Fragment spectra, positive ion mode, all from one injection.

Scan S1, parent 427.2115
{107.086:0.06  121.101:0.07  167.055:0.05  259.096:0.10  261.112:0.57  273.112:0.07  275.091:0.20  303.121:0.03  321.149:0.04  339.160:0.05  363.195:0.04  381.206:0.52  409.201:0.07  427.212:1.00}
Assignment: Ion formula C25H31O6+; adduct and structure open. RT 939 s.
Peak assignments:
- 427.212 C25H31O6+ precursor
- 409.201 C25H29O5+ (H2O lost)
- 381.206 C24H29O4+ (CH2O2 lost)
- 363.195 C24H27O3+ (CH2O2 + H2O lost)
- 339.160 C21H23O4+ (C4H8O2 lost)
- 321.149 C21H21O3+
- 275.091 C15H15O5+
- 273.112 C16H17O4+
- 261.112 C15H17O4+
- 167.055 C5H11O6+
- 121.101 C9H13+
- 107.086 C8H11+

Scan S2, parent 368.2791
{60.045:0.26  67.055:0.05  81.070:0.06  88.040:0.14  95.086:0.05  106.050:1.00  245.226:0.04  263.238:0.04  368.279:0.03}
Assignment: Ion formula C21H38NO4+; adduct and structure open. Class: Carboxylic acids and derivatives. RT 946 s.
Peak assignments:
- 368.279 C21H38NO4+ precursor
- 263.238 C18H31O+
- 245.226 C18H29+
- 106.050 C3H8NO3+
- 95.086 C7H11+
- 88.040 C3H6NO2+
- 81.070 C6H9+
- 67.055 C5H7+
- 60.045 C2H6NO+

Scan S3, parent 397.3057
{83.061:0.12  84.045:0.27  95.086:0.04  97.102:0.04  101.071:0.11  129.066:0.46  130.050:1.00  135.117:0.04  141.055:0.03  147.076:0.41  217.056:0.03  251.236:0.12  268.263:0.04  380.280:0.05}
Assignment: Likely formula C22H40N2O4 ([M+H]+, ion C22H41N2O4+). Class: Carboxylic acids and derivatives. RT 950 s.
Peak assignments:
- 380.280 C22H38NO4+ (NH3 lost)
- 147.076 C5H11N2O3+
- 130.050 C5H8NO3+
- 129.066 C5H9N2O2+
- 101.071 C4H9N2O+
- 95.086 C7H11+
- 84.045 C4H6NO+
- 83.061 C4H7N2+

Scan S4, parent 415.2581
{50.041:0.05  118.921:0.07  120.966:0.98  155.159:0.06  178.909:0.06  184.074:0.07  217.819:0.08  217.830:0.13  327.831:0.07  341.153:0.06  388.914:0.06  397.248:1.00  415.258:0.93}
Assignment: No annotation. RT 952 s.

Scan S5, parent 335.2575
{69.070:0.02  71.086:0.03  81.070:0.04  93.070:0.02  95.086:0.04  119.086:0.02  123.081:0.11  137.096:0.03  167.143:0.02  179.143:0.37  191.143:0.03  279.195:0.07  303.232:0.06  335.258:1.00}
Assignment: Ion formula C21H35O3+; adduct and structure open. RT 952 s.
Chance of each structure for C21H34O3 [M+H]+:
- methyl 9-(3,4-dimethyl-5-pentylfuran-2-yl)non-8-enoate, CCCCCc1oc(C=CCCCCCCC(=O)OC)c(C)c1C, p=0.36
- other, p=0.64
Peak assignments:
- 335.258 C21H35O3+ precursor
- 303.232 C20H31O2+ (CH4O lost)
- 279.195 C17H27O3+ (C4H8 lost)
- 191.143 C13H19O+
- 179.143 C12H19O+
- 167.143 C11H19O+
- 137.096 C9H13O+
- 123.081 C8H11O+
- 119.086 C9H11+
- 95.086 C7H11+
- 93.070 C7H9+
- 81.070 C6H9+
- 71.086 C5H11+
- 69.070 C5H9+

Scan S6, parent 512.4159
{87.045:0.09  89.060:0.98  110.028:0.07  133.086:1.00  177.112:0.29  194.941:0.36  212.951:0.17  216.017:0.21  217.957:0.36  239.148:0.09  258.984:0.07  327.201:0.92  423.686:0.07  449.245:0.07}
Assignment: Likely formula C26H54O8 ([M+NH4]+, ion C26H58NO8+). Class: Organooxygen compounds. RT 954 s.
Chance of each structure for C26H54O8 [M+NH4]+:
- Dodecylheptaglycol, CCCCCCCCCCCCOCCOCCOCCOCCOCCOCCOCCO, p=0.30
- CCCCCCCCCCC(C)OCCOCCOCCOCCOCCOCCOCCO (in silico), p=0.05
- other, p=0.65
Peak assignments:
- 327.201 C14H31O8+
- 177.112 C8H17O4+
- 133.086 C6H13O3+
- 89.060 C4H9O2+
- 87.045 C4H7O2+

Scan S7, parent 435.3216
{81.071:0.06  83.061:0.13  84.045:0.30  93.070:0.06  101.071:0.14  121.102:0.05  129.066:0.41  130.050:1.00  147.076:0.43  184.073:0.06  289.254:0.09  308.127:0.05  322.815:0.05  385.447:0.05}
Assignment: Likely formula C25H42N2O4 ([M+H]+, ion C25H43N2O4+). Class: Carboxylic acids and derivatives. RT 957 s.
Peak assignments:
- 289.254 C20H33O+
- 147.076 C5H11N2O3+
- 130.050 C5H8NO3+
- 129.066 C5H9N2O2+
- 121.102 C9H13+
- 101.071 C4H9N2O+
- 93.070 C7H9+
- 84.045 C4H6NO+
- 83.061 C4H7N2+
- 81.071 C6H9+

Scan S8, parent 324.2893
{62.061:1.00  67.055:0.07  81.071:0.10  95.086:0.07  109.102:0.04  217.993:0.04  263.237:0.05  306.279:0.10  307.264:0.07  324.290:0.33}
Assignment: Lipid NAE 18:2 (C20H37NO2, [M+H]+); chains and positions are not fixed. RT 960 s.
Peak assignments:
- 324.290 C20H38NO2+ precursor
- 307.264 C20H35O2+ (NH3 lost)
- 306.279 C20H36NO+ (H2O lost)
- 263.237 C18H31O+ (C2H7NO lost)
- 109.102 C8H13+
- 95.086 C7H11+
- 81.071 C6H9+
- 67.055 C5H7+
- 62.061 C2H8NO+

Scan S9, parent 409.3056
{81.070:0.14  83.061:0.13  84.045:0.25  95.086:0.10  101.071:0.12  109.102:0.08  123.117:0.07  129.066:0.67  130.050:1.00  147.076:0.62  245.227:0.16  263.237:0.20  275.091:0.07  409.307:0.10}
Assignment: C23H40N2O4, seen as [M+H]+: FA 18:2 amide of glutamine. (N-acyl amide). RT 968 s.
Peak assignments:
- 409.307 C23H41N2O4+ precursor
- 263.237 C18H31O+
- 245.227 C18H29+
- 147.076 C5H11N2O3+
- 130.050 C5H8NO3+
- 129.066 C5H9N2O2+
- 123.117 C9H15+
- 109.102 C8H13+
- 101.071 C4H9N2O+
- 95.086 C7H11+
- 84.045 C4H6NO+
- 83.061 C4H7N2+
- 81.070 C6H9+

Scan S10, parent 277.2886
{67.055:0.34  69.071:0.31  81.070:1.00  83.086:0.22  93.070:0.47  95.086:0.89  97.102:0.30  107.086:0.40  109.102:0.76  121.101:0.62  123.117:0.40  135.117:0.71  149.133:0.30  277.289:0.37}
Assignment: Ion formula C20H37+; adduct and structure open. RT 969 s.
Chance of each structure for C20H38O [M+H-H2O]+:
- 3,11,15-trimethyl-7-methylidenehexadec-2-en-1-ol, C=C(CCCC(C)=CCO)CCCC(C)CCCC(C)C, p=0.06
- 3,7,11,15-tetramethylhexadec-1-yn-3-ol, C#CC(C)(O)CCCC(C)CCCC(C)CCCC(C)C, p=0.04
- 2,6,11,15-tetramethylhexadeca-2,6-dien-8-ol, CC(C)=CCCC(C)=CC(O)CCC(C)CCCC(C)C, p=0.04
- other, p=0.86
Peak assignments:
- 277.289 C20H37+ precursor
- 149.133 C11H17+
- 135.117 C10H15+
- 123.117 C9H15+
- 121.101 C9H13+
- 109.102 C8H13+
- 107.086 C8H11+
- 97.102 C7H13+
- 95.086 C7H11+
- 93.070 C7H9+
- 83.086 C6H11+
- 81.070 C6H9+
- 69.071 C5H9+
- 67.055 C5H7+

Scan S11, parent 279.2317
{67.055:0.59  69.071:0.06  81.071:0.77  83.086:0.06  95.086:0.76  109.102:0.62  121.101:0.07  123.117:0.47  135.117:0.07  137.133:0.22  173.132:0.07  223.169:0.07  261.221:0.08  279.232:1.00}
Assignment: Ion formula C18H31O2+; adduct and structure open. Class: Fatty Acyls. RT 969 s.
Peak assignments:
- 279.232 C18H31O2+ precursor
- 261.221 C18H29O+ (H2O lost)
- 223.169 C14H23O2+ (C4H8 lost)
- 137.133 C10H17+
- 135.117 C10H15+
- 123.117 C9H15+
- 121.101 C9H13+
- 109.102 C8H13+
- 95.086 C7H11+
- 83.086 C6H11+
- 81.071 C6H9+
- 69.071 C5H9+
- 67.055 C5H7+

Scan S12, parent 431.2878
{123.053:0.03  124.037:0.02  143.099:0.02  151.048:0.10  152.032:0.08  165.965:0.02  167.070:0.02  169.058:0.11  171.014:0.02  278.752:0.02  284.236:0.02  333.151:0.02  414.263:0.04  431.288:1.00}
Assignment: Likely formula C23H40N2O4 ([M+Na]+, ion C23H40N2NaO4+). Class: Carboxylic acids and derivatives. RT 970 s.
Peak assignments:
- 431.288 C23H40N2NaO4+ precursor
- 414.263 C23H37NNaO4+ (NH3 lost)
- 284.236 C18H31NNa+
- 169.058 C5H10N2NaO3+
- 167.070 C9H11O3+
- 152.032 C5H7NNaO3+
- 151.048 C5H8N2NaO2+
- 124.037 C4H7NNaO2+
- 123.053 C4H8N2NaO+

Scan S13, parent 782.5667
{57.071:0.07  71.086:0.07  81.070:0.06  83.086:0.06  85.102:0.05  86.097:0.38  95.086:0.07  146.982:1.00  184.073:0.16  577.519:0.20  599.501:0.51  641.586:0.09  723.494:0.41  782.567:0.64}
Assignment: Ion formula probably C42H82NNaO8P+. Class: Glycerophospholipids. RT 971 s.
Peak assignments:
- 782.567 C42H82NNaO8P+ precursor
- 723.494 C39H73NaO8P+ (C3H9N lost)
- 641.586 C41H78NaO3+
- 599.501 C37H68NaO4+
- 146.982 C2H5NaO4P+
- 95.086 C7H11+
- 86.097 C5H12N+
- 85.102 C6H13+
- 83.086 C6H11+
- 81.070 C6H9+
- 71.086 C5H11+
- 57.071 C4H9+

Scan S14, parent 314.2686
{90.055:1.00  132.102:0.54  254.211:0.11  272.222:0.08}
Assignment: Likely formula C18H35NO3 ([M+H]+, ion C18H36NO3+). Class: Carboxylic acids and derivatives. RT 971 s.
Peak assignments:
- 272.222 C15H30NO3+ (C3H6 lost)
- 254.211 C15H28NO2+ (C3H8O lost)
- 132.102 C6H14NO2+
- 90.055 C3H8NO2+

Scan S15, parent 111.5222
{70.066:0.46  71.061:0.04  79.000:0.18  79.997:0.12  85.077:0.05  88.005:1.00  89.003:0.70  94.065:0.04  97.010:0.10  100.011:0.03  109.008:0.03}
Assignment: Unknown. RT 980 s.

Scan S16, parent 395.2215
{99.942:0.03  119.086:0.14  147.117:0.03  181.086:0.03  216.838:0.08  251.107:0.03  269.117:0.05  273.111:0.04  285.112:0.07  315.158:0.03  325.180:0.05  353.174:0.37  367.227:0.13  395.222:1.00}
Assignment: Ion formula probably C25H31O4+. RT 981 s.
Peak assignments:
- 395.222 C25H31O4+ precursor
- 367.227 C24H31O3+ (CO lost)
- 353.174 C22H25O4+ (C3H6 lost)
- 325.180 C21H25O3+ (C4H6O lost)
- 285.112 C17H17O4+
- 269.117 C17H17O3+
- 251.107 C17H15O2+
- 181.086 C10H13O3+
- 147.117 C11H15+
- 119.086 C9H11+

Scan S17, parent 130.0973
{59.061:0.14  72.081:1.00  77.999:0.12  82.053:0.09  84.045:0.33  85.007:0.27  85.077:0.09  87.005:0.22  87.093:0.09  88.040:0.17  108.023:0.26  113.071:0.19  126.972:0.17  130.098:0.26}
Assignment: Ion formula C5H12N3O+; adduct and structure open. RT 982 s.
Peak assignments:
- 130.098 C5H12N3O+ precursor
- 113.071 C5H9N2O+ (NH3 lost)
- 87.093 C4H11N2+ (HNCO lost)
- 85.077 C4H9N2+ (CH3NO lost)
- 84.045 C4H6NO+ (CH6N2 lost)
- 72.081 C4H10N+ (CH2N2O lost)
- 59.061 C2H7N2+ (C3H5NO lost)

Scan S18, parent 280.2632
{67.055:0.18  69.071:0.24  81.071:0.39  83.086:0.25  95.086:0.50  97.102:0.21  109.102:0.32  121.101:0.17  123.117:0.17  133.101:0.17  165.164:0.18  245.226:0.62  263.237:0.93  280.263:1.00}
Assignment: Ion formula C18H34NO+; adduct and structure open. RT 984 s.
Peak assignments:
- 280.263 C18H34NO+ precursor
- 263.237 C18H31O+ (NH3 lost)
- 245.226 C18H29+ (H2O + NH3 lost)
- 165.164 C12H21+
- 133.101 C10H13+
- 123.117 C9H15+
- 121.101 C9H13+
- 109.102 C8H13+
- 97.102 C7H13+
- 95.086 C7H11+
- 83.086 C6H11+
- 81.071 C6H9+
- 69.071 C5H9+
- 67.055 C5H7+

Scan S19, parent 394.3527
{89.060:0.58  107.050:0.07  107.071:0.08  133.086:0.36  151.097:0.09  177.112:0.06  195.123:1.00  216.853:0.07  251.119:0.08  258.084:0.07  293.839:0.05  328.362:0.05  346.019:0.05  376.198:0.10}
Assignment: Likely formula C21H44O5 ([M+NH4]+, ion C21H48NO5+). Class: Organooxygen compounds. RT 985 s.
Chance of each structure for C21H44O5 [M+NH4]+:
- 2-[2-[2-(2-tridecoxyethoxy)ethoxy]ethoxy]ethanol, CCCCCCCCCCCCCOCCOCCOCCOCCO, p=0.13
- 2-[2-[2-(2-tridecan-7-yloxyethoxy)ethoxy]ethoxy]ethanol, CCCCCCC(CCCCCC)OCCOCCOCCOCCO, p=0.06
- CCCCCCCCCCCC(C)OCCOCCOCCOCCO (in silico), p=0.04
- other, p=0.77
Peak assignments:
- 195.123 C8H19O5+
- 151.097 C6H15O4+
- 107.071 C4H11O3+
- 107.050 C7H7O+

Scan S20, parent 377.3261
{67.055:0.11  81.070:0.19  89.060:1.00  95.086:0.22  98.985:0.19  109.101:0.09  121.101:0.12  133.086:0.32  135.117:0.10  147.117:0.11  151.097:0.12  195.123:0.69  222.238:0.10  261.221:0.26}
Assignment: Likely formula C21H44O5 ([M+H]+, ion C21H45O5+). Class: Organooxygen compounds. RT 985 s.
Chance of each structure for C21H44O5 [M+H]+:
- 2-[2-[2-(2-tridecoxyethoxy)ethoxy]ethoxy]ethanol, CCCCCCCCCCCCCOCCOCCOCCOCCO, p=0.51
- other, p=0.49
Peak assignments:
- 261.221 C18H29O+
- 195.123 C8H19O5+
- 151.097 C6H15O4+
- 147.117 C11H15+
- 135.117 C10H15+
- 121.101 C9H13+
- 109.101 C8H13+
- 95.086 C7H11+
- 81.070 C6H9+
- 67.055 C5H7+

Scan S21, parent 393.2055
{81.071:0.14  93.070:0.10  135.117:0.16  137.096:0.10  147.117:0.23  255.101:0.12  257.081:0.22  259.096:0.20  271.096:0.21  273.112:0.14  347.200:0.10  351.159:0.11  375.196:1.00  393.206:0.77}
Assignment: Ion formula C25H29O4+; adduct and structure open. RT 985 s.
Peak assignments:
- 393.206 C25H29O4+ precursor
- 375.196 C25H27O3+ (H2O lost)
- 351.159 C22H23O4+ (C3H6 lost)
- 273.112 C16H17O4+
- 271.096 C16H15O4+
- 259.096 C15H15O4+
- 257.081 C15H13O4+
- 147.117 C11H15+
- 137.096 C9H13O+
- 135.117 C10H15+
- 93.070 C7H9+
- 81.071 C6H9+

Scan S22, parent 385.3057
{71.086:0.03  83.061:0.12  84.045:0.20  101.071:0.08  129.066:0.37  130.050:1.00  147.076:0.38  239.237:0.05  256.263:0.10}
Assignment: C21H40N2O4, seen as [M+H]+. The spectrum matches Gln-C16:0, CCCCCCCCCCCCCCCC(=O)NC(CCC(N)=O)C(=O)O (MSI level 2). The spectrum does not place double bonds or branches. RT 986 s.
Peak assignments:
- 256.263 C16H34NO+
- 239.237 C16H31O+
- 147.076 C5H11N2O3+
- 130.050 C5H8NO3+
- 129.066 C5H9N2O2+
- 101.071 C4H9N2O+
- 84.045 C4H6NO+
- 83.061 C4H7N2+

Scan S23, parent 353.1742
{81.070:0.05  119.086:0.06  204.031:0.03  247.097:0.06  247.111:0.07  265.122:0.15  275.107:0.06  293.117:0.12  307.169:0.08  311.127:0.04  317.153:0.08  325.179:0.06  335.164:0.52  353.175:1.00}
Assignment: Ion formula C22H25O4+; adduct and structure open. RT 988 s.
Peak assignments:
- 353.175 C22H25O4+ precursor
- 335.164 C22H23O3+ (H2O lost)
- 325.179 C21H25O3+ (CO lost)
- 317.153 C22H21O2+ (2 H2O lost)
- 307.169 C21H23O2+ (CH2O2 lost)
- 293.117 C19H17O3+ (C3H8O lost)
- 275.107 C19H15O2+ (C3H10O2 lost)
- 265.122 C18H17O2+ (C4H8O2 lost)
- 247.097 C14H15O4+
- 119.086 C9H11+
- 81.070 C6H9+

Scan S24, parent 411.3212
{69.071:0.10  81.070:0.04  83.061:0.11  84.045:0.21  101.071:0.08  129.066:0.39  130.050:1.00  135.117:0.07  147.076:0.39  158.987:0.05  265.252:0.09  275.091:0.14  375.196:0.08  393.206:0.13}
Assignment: Likely formula C23H42N2O4 ([M+H]+, ion C23H43N2O4+). Class: Carboxylic acids and derivatives. RT 990 s.
Peak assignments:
- 265.252 C18H33O+
- 147.076 C5H11N2O3+
- 135.117 C10H15+
- 130.050 C5H8NO3+
- 129.066 C5H9N2O2+
- 101.071 C4H9N2O+
- 84.045 C4H6NO+
- 83.061 C4H7N2+
- 81.070 C6H9+
- 69.071 C5H9+

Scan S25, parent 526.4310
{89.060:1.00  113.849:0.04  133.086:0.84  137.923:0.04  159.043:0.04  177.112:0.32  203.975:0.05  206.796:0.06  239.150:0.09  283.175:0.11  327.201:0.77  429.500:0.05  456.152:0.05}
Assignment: Likely formula C27H56O8 ([M+NH4]+, ion C27H60NO8+). Class: Organooxygen compounds. RT 993 s.
Chance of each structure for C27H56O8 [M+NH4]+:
- CCCCCCCCCCCCCOCCOCCOCCOCCOCCOCCOCCO, p=0.19
- CCCCCCCCCCCC(C)OCCOCCOCCOCCOCCOCCOCCO (in silico), p=0.10
- other, p=0.71
Peak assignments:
- 327.201 C14H31O8+
- 283.175 C12H27O7+
- 239.150 C10H23O6+

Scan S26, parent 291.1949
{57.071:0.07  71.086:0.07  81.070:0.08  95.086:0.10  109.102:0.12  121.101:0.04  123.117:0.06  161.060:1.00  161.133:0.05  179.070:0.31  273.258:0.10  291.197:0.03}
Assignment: [M+H]+ of C18H26O3: Octinoxate, CCCCC(CC)COC(=O)C=Cc1ccc(OC)cc1. Class: Cinnamic acids and derivatives. RT 994 s.
Chance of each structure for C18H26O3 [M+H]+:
- Octinoxate, CCCCC(CC)COC(=O)C=Cc1ccc(OC)cc1, p=0.91
- other, p=0.09
Peak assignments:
- 291.197 C18H27O3+ precursor
- 179.070 C10H11O3+
- 161.133 C12H17+
- 161.060 C10H9O2+
- 123.117 C9H15+
- 121.101 C9H13+
- 109.102 C8H13+
- 95.086 C7H11+
- 81.070 C6H9+
- 71.086 C5H11+
- 57.071 C4H9+

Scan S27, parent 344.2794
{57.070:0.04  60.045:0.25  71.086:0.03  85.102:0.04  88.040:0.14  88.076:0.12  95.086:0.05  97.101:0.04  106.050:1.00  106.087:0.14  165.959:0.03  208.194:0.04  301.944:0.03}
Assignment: Level 3: C19H37NO4 | [M+H]+ | Ser-C16:0 or isomer | C(CCCCCC)CCCCCCCCC(=O)NC(CO)C(=O)O Chain isomers are possible. RT 999 s.
Peak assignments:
- 106.050 C3H8NO3+
- 97.101 C7H13+
- 95.086 C7H11+
- 88.040 C3H6NO2+
- 85.102 C6H13+
- 71.086 C5H11+
- 60.045 C2H6NO+
- 57.070 C4H9+

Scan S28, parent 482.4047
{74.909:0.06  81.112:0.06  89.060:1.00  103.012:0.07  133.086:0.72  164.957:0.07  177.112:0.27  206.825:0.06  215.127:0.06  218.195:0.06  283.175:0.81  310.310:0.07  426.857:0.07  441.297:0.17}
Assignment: Likely formula C25H52O7 ([M+NH4]+, ion C25H56NO7+). Class: Organooxygen compounds. RT 999 s.
Chance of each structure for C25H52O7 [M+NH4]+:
- CCCCCCCCCCCCCOCCOCCOCCOCCOCCOCCO, p=0.28
- CCCCCCCCCCCC(C)OCCOCCOCCOCCOCCOCCO (in silico), p=0.06
- other, p=0.66
Peak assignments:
- 283.175 C12H27O7+
- 215.127 C11H19O4+

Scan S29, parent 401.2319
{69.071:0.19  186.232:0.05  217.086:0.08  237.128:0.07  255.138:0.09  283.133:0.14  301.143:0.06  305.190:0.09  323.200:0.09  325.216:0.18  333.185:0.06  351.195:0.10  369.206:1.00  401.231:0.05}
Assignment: Ion formula probably C24H33O5+. RT 1003 s.
Peak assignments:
- 401.231 C24H33O5+ precursor
- 369.206 C23H29O4+ (CH4O lost)
- 333.185 C23H25O2+ (CH8O3 lost)
- 325.216 C22H29O2+ (C2H4O3 lost)
- 305.190 C22H25O+ (C2H8O4 lost)
- 301.143 C18H21O4+
- 283.133 C18H19O3+
- 255.138 C17H19O2+
- 237.128 C17H17O+
- 217.086 C13H13O3+
- 69.071 C5H9+

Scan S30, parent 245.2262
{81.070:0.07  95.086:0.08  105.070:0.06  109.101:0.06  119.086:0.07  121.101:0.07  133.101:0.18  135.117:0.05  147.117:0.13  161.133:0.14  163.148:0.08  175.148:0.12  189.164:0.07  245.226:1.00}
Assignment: Ion formula C18H29+; adduct and structure open. RT 1013 s.
Peak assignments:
- 245.226 C18H29+ precursor
- 189.164 C14H21+ (C4H8 lost)
- 175.148 C13H19+ (C5H10 lost)
- 163.148 C12H19+ (C6H10 lost)
- 161.133 C12H17+ (C6H12 lost)
- 147.117 C11H15+ (C7H14 lost)
- 135.117 C10H15+
- 133.101 C10H13+
- 121.101 C9H13+
- 119.086 C9H11+
- 109.101 C8H13+
- 105.070 C8H9+
- 95.086 C7H11+
- 81.070 C6H9+

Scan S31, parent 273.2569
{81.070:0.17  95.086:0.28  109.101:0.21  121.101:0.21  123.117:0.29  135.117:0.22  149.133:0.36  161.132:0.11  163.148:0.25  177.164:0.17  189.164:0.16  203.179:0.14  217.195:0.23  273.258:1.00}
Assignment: Ion formula C20H33+; adduct and structure open. RT 1032 s.
Peak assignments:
- 273.258 C20H33+ precursor
- 217.195 C16H25+ (C4H8 lost)
- 203.179 C15H23+ (C5H10 lost)
- 189.164 C14H21+ (C6H12 lost)
- 177.164 C13H21+ (C7H12 lost)
- 163.148 C12H19+
- 161.132 C12H17+
- 149.133 C11H17+
- 135.117 C10H15+
- 123.117 C9H15+
- 121.101 C9H13+
- 109.101 C8H13+
- 95.086 C7H11+
- 81.070 C6H9+

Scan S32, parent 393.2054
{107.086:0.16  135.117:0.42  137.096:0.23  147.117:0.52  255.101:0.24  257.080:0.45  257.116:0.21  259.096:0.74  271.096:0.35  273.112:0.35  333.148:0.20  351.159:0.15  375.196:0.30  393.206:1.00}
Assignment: Ion formula C25H29O4+; adduct and structure open. RT 1036 s.
Peak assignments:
- 393.206 C25H29O4+ precursor
- 375.196 C25H27O3+ (H2O lost)
- 351.159 C22H23O4+ (C3H6 lost)
- 333.148 C22H21O3+ (C3H8O lost)
- 259.096 C15H15O4+
- 147.117 C11H15+
- 137.096 C9H13O+
- 135.117 C10H15+
- 107.086 C8H11+

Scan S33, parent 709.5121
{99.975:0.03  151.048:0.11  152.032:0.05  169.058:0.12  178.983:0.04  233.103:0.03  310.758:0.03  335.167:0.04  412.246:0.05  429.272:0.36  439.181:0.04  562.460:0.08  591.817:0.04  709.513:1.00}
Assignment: Likely formula C41H70N2O6 ([M+Na]+, ion C41H70N2NaO6+). Class: Carboxylic acids and derivatives. RT 1038 s.
Chance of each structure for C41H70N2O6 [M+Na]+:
- CCCCCC=CCC=CCCCCCCCC(=O)OC(C)CCCC=CCC=CCCCCCCCC(=O)NC(CCC(N)=O)C(=O)O, p=0.11
- CCCCCC=CCC=CCCCCCCCC(=O)OC(C=CCC=CCCCCC)CCCCCCC(=O)NC(CCC(N)=O)C(=O)O (in silico), p=0.04
- other, p=0.85
Peak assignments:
- 709.513 C41H70N2NaO6+ precursor
- 562.460 C36H61NNaO2+
- 429.272 C23H38N2NaO4+
- 412.246 C23H35NNaO4+
- 233.103 C10H17O6+
- 169.058 C5H10N2NaO3+
- 152.032 C5H7NNaO3+
- 151.048 C5H8N2NaO2+

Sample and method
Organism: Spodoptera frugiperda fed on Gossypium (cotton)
Instrument: Q Exactive
Preparation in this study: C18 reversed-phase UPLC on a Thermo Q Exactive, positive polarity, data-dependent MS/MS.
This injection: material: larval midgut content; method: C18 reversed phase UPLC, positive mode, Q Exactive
Title: Massive Cotton pos gutcontent faeces
